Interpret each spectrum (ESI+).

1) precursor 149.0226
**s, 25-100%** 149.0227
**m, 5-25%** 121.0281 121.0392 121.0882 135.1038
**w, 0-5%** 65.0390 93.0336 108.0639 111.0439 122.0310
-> Ion formula C8H5O3+; adduct and structure open. May be an in-source fragment. RT 748 s. CE 30.
Annotated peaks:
- 149.0227 precursor
- 121.0281 C7H5O2+
- 93.0336 C6H5O+
- 65.0390 C5H5+

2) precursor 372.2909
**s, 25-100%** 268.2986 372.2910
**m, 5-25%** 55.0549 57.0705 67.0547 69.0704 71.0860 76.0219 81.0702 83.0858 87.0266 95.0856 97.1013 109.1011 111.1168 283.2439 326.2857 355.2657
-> Likely formula C21H41NO2S ([M+H]+, ion C21H42NO2S+). Class: Carboxylic acids and derivatives. RT 748 s. CE 30.
Ranked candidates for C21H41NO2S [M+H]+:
- CCCCCCCCCCCCCCCCCC1NC(C(=O)O)CS1 (in silico) (0.20)
- other (0.80)
Annotated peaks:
- 372.2910 precursor
- 355.2657 C21H39O2S+
- 268.2986 C18H38N+
- 111.1168 C8H15+
- 109.1011 C8H13+
- 97.1013 C7H13+
- 95.0856 C7H11+
- 87.0266 C4H7S+
- 83.0858 C6H11+
- 81.0702 C6H9+
- 76.0219 C2H6NS+
- 71.0860 C5H11+
- 69.0704 C5H9+
- 67.0547 C5H7+
- 57.0705 C4H9+
- 55.0549 C4H7+

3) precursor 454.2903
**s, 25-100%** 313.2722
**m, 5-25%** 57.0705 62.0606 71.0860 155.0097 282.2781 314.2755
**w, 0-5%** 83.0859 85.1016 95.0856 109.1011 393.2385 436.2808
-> [M+H]+ of LPE 16:0, C21H44NO7P (rule-based lipid annotation). RT 747 s. CE 30.
Annotated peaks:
- 393.2385 C19H38O6P+
- 313.2722 C19H37O3+
- 282.2781 C18H36NO+
- 155.0097 C3H8O5P+
- 95.0856 C7H11+
- 85.1016 C6H13+
- 71.0860 C5H11+
- 62.0606 C2H8NO+
- 57.0705 C4H9+

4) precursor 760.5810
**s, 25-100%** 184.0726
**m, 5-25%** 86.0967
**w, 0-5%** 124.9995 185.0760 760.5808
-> Lipid: PC 34:1 (C42H82NO8P, [M+H]+). Sum composition; the individual chains are not resolved. RT 749 s. CE 30.
Annotated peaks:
- 760.5808 precursor
- 184.0726 C5H15NO4P+
- 86.0967 C5H12N+

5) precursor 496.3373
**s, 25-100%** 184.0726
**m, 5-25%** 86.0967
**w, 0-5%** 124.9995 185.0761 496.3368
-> Level 3: LPC 16:0 | C24H50NO7P | [M+H]+. Branching and the place of the chain on the backbone are not determined. RT 747 s. CE 30.
Annotated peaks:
- 496.3368 precursor
- 184.0726 C5H15NO4P+
- 86.0967 C5H12N+

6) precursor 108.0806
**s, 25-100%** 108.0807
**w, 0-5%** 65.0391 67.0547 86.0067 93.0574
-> Ion formula C7H10N+; adduct and structure open. RT 750 s. CE 30.
Annotated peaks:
- 108.0807 precursor
- 93.0574 C6H7N+•
- 67.0547 C5H7+
- 65.0391 C5H5+

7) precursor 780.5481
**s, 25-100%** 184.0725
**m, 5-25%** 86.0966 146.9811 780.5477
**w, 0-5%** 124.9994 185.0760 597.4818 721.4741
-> Ion formula C42H80NNaO8P+; adduct and structure open. Class: Glycerophospholipids. This ion alone may not settle the call. RT 746 s. CE 30.
Annotated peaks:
- 780.5477 precursor
- 146.9811 C2H5NaO4P+
- 86.0966 C5H12N+

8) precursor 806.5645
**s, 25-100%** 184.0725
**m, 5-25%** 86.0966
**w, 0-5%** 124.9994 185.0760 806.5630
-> phosphatidylcholine; PC 38:6; C46H80NO8P; [M+H]+. RT 749 s. CE 30.
Annotated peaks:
- 806.5630 precursor
- 184.0725 C5H15NO4P+
- 86.0966 C5H12N+

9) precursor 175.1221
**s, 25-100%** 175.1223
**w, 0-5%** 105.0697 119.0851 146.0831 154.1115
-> Ion formula C11H15N2+; adduct and structure open. RT 751 s. CE 30.
Annotated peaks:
- 175.1223 precursor
- 146.0831 C9H10N2+•
- 119.0851 C9H11+
- 105.0697 C8H9+

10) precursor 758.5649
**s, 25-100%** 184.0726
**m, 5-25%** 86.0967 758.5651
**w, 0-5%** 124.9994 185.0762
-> Lipid: PC 34:2 (C42H80NO8P, [M+H]+). Sum composition; the individual chains are not resolved. RT 749 s. CE 30.
Annotated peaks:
- 758.5651 precursor
- 184.0726 C5H15NO4P+
- 86.0967 C5H12N+

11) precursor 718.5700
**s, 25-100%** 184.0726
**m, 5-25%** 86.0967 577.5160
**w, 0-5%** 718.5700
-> Level 3: PC O-32:1 | C40H80NO7P | [M+H]+. RT 747 s. CE 30.
Annotated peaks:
- 718.5700 precursor
- 184.0726 C5H15NO4P+
- 86.0967 C5H12N+

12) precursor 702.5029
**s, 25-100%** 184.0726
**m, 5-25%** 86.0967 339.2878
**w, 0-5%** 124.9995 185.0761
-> Lipid: PC 30:2 (C38H72NO8P, [M+H]+). RT 748 s. CE 30.
Annotated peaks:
- 339.2878 C21H39O3+
- 184.0726 C5H15NO4P+
- 86.0967 C5H12N+

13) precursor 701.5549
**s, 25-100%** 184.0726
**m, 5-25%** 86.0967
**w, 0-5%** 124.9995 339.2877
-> Lipid: SM 34:2;O2 (C39H77N2O6P, [M+H]+). Only the total of carbons and double bonds is known. RT 749 s. CE 30.
Annotated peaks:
- 339.2877 C21H39O3+
- 184.0726 C5H15NO4P+
- 86.0967 C5H12N+

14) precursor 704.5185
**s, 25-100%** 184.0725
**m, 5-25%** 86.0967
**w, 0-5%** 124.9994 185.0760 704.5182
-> [M+H]+ of PC 30:1, C38H74NO8P (rule-based lipid annotation). RT 750 s. CE 30.
Annotated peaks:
- 704.5182 precursor
- 184.0725 C5H15NO4P+
- 86.0967 C5H12N+

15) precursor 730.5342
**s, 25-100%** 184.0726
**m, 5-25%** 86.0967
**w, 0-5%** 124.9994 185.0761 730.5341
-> Fragments are those of a phosphatidylcholine. Mass fits PC 32:2, C40H76NO8P, as [M+H]+. RT 749 s. CE 30.
Annotated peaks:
- 730.5341 precursor
- 184.0726 C5H15NO4P+
- 86.0967 C5H12N+

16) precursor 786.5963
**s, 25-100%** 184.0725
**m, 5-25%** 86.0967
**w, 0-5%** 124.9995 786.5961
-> Fragments are those of a phosphatidylcholine. Mass fits PC 36:2, C44H84NO8P, as [M+H]+. Sum composition; the individual chains are not resolved. RT 747 s. CE 30.
Annotated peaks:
- 786.5961 precursor
- 184.0725 C5H15NO4P+
- 124.9995 C2H6O4P+
- 86.0967 C5H12N+

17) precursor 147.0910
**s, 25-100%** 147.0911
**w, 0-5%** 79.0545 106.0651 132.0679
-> Ion formula C9H11N2+; adduct and structure open. RT 752 s. CE 30.
Annotated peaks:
- 147.0911 precursor
- 132.0679 C8H8N2+•
- 106.0651 C7H8N+
- 79.0545 C6H7+

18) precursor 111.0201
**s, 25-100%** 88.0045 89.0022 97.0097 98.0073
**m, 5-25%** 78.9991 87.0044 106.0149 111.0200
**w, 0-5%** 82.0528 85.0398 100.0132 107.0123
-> No annotation. RT 747 s. CE 30.

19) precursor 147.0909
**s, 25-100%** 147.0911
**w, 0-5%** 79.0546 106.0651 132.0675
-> Ion formula C9H11N2+; adduct and structure open. RT 747 s. CE 30.
Annotated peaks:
- 147.0911 precursor
- 132.0675 C8H8N2+•
- 106.0651 C7H8N+
- 79.0546 C6H7+

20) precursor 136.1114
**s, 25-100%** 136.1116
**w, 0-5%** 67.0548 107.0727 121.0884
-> Ion formula C9H14N+; adduct and structure open. RT 751 s. CE 30.
Annotated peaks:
- 136.1116 precursor
- 121.0884 C8H11N+•
- 107.0727 C7H9N+•
- 67.0548 C5H7+

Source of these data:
Organism: Homo sapiens
This injection: method: positive mode, HSS T3 reversed phase; time: 72 h pyruvate deprivation; material: colorectal cancer cells; genotype: SIRT3 knockdown (shSIRT3); treatment: nicotinamide 10 mM for 6 h, then pyruvate deprivation; strain: RKO
Title: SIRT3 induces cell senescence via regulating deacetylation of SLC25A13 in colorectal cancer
